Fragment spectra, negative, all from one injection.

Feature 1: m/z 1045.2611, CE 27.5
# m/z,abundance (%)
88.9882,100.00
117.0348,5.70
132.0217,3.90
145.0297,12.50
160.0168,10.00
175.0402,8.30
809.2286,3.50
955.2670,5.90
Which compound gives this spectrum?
No annotation.

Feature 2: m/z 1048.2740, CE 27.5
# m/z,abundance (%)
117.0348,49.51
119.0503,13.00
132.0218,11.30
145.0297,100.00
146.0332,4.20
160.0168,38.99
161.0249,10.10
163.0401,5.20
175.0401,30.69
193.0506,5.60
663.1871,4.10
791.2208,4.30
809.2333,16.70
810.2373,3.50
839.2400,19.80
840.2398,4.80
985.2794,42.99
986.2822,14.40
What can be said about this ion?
Unknown.

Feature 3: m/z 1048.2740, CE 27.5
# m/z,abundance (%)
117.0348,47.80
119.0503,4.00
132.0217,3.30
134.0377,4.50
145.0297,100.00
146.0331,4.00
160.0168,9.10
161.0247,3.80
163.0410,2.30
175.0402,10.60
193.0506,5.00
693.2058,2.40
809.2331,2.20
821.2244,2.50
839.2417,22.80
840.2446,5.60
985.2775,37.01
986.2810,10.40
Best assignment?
Unassigned.

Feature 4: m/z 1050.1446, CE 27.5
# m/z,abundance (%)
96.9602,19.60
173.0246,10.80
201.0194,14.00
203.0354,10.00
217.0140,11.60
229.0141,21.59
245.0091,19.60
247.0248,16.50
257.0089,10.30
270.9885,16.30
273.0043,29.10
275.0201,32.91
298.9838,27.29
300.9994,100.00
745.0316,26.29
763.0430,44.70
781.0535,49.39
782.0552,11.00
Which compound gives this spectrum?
Not annotated.

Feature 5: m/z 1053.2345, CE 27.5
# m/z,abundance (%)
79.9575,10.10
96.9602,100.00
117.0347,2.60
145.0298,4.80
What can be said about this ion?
Unassigned.

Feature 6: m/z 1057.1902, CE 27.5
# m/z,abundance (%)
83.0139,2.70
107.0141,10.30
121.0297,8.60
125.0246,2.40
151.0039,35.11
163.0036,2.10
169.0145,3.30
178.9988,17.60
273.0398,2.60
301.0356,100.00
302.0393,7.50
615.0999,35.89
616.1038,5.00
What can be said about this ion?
Unknown.

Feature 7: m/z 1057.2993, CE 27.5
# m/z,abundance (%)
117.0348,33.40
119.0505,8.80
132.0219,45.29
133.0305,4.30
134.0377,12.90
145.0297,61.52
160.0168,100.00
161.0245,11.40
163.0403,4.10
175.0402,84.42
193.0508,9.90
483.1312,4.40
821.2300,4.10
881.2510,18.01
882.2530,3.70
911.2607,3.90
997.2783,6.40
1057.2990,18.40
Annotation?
Ion C53H53O23-, likely [M-H]- of C53H54O23; structure open.
Annotated peaks: 1057.2990 C53H53O23- precursor; 997.2783 C51H49O21- (C2H4O2 lost); 881.2510 C43H45O20-; 821.2300 C41H41O18-; 483.1312 C25H23O10-; 193.0508 C10H9O4-; 175.0402 C10H7O3-; 163.0403 C9H7O3-; 161.0245 C9H5O3-; 145.0297 C9H5O2-; 134.0377 C8H6O2-•; 133.0305 C8H5O2-; 119.0505 C8H7O-; 117.0348 C8H5O-

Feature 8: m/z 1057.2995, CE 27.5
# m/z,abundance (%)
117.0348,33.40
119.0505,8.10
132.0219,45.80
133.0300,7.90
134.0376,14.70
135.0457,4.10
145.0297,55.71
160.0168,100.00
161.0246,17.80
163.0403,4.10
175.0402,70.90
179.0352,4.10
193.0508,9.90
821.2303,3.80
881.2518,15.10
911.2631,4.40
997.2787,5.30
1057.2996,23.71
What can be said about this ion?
Ion C53H53O23-, likely [M-H]- of C53H54O23; structure open.
Annotated peaks: 1057.2996 C53H53O23- precursor; 997.2787 C51H49O21- (C2H4O2 lost); 911.2631 C44H47O21-; 881.2518 C43H45O20-; 193.0508 C10H9O4-; 179.0352 C9H7O4-; 175.0402 C10H7O3-; 163.0403 C9H7O3-; 161.0246 C9H5O3-; 145.0297 C9H5O2-; 135.0457 C8H7O2-; 134.0376 C8H6O2-•; 133.0300 C8H5O2-; 119.0505 C8H7O-; 117.0348 C8H5O-

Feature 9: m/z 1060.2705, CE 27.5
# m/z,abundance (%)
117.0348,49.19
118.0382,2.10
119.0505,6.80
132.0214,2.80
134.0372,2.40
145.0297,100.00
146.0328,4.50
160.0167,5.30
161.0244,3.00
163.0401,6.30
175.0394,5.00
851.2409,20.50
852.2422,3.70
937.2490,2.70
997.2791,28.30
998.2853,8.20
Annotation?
Unknown.

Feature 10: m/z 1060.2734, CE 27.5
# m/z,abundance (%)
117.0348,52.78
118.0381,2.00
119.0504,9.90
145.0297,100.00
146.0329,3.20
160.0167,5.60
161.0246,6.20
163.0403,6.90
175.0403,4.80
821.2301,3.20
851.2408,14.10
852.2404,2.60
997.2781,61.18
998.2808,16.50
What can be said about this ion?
No confident match or formula.

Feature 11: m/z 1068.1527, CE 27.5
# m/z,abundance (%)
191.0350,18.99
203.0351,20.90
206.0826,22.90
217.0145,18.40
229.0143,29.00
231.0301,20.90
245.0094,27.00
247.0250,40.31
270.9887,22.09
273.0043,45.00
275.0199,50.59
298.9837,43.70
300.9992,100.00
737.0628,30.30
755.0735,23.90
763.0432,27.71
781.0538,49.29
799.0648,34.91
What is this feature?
No confident match or formula.

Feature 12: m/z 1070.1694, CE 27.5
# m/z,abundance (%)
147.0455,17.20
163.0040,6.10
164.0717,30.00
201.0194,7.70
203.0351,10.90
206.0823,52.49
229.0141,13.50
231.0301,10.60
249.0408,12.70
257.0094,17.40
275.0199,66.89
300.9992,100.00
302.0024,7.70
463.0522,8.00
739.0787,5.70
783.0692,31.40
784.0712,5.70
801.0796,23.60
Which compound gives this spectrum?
No confident match or formula.

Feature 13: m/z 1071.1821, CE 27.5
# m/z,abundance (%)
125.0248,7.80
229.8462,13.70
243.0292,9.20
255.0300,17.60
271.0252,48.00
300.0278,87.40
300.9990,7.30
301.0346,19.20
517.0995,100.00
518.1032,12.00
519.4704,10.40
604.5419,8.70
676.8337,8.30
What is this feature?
No annotation.

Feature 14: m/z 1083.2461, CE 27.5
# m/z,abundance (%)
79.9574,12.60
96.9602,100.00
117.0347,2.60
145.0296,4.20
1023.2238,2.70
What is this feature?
No confident match or formula.

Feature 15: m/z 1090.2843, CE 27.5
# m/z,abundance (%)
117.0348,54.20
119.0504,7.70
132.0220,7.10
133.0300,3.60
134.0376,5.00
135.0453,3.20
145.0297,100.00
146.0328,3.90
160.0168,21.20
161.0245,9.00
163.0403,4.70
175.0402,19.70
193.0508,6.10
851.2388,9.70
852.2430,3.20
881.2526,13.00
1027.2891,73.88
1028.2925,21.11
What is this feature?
Not annotated.

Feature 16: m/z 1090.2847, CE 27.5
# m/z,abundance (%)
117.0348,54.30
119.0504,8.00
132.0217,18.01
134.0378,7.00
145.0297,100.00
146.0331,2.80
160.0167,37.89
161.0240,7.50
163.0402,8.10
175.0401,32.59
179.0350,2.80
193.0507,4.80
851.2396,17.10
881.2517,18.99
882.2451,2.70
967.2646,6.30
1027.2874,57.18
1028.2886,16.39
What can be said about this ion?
Unassigned.

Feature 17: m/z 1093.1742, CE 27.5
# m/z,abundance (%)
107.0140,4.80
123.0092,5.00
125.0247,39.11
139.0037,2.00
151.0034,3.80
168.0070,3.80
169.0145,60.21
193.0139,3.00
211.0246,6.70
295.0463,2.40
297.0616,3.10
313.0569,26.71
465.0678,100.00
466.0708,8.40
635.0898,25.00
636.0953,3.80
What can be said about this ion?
Unassigned.

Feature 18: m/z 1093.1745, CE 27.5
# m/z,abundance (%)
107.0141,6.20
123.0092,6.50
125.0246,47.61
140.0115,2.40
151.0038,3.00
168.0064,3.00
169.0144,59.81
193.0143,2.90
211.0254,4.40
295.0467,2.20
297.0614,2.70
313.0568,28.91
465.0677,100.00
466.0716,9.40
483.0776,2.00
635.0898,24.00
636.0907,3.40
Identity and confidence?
No confident match or formula.

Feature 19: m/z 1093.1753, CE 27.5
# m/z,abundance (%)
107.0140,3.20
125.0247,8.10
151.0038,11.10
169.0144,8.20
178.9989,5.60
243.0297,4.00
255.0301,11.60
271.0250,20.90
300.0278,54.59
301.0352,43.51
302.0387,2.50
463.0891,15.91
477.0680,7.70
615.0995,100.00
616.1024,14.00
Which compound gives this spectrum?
Not annotated.

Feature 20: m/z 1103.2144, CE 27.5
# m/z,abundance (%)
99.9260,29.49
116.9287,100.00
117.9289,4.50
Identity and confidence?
Unknown.

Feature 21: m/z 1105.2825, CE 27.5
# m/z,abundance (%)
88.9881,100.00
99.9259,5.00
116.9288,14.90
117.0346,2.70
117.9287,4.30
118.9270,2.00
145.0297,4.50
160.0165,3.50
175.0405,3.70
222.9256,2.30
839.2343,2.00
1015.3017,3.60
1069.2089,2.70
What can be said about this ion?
Not annotated.

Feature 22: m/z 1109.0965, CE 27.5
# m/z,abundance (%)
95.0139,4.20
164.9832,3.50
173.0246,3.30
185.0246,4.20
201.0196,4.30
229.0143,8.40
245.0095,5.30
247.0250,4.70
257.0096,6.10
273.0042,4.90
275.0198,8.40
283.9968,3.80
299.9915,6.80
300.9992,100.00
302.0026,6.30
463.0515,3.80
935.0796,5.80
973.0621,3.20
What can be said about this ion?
Unknown.

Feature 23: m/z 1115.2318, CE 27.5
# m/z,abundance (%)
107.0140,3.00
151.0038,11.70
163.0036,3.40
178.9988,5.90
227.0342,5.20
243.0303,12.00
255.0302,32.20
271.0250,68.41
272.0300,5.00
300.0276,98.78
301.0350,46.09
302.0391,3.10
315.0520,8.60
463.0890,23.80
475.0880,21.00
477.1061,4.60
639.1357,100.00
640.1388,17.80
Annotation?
Unknown.

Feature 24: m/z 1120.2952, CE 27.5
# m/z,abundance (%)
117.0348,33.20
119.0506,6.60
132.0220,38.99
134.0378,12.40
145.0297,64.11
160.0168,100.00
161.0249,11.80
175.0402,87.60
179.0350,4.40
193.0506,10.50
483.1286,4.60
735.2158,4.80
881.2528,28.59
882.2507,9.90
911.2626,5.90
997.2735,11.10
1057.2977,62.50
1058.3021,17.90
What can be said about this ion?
Unassigned.

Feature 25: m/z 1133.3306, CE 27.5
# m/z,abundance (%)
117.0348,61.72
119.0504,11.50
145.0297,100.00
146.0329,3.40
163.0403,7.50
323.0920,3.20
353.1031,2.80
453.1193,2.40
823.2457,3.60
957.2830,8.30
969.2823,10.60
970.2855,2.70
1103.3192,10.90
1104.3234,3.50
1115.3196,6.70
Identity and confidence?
No confident match or formula.

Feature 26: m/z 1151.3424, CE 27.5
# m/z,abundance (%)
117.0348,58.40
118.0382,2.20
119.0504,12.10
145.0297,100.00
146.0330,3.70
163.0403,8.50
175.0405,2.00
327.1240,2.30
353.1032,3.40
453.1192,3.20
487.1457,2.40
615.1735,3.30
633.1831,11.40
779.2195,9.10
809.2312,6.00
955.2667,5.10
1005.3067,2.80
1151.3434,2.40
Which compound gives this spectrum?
No confident match or formula.

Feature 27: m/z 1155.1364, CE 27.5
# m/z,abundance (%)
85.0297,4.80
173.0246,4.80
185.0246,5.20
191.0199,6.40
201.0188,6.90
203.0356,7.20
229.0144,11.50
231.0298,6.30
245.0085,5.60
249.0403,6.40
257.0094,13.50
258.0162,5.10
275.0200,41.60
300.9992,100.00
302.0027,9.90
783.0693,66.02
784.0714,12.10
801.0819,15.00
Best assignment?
Not annotated.

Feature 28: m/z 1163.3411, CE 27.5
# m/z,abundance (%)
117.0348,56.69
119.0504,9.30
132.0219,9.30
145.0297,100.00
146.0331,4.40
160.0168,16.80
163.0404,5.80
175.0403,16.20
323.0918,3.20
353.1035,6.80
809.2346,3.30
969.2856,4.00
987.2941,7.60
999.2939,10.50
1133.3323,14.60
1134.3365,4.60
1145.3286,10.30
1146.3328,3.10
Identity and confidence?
No annotation.

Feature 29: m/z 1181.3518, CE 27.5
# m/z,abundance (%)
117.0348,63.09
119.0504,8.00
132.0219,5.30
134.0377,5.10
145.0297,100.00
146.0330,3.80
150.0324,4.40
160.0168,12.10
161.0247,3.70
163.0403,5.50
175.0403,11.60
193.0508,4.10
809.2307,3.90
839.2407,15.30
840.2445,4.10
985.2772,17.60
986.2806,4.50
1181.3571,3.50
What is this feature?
Not annotated.

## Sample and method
Species named by the depositors: Persicaria chinensis
Instrument: Q Exactive
Study: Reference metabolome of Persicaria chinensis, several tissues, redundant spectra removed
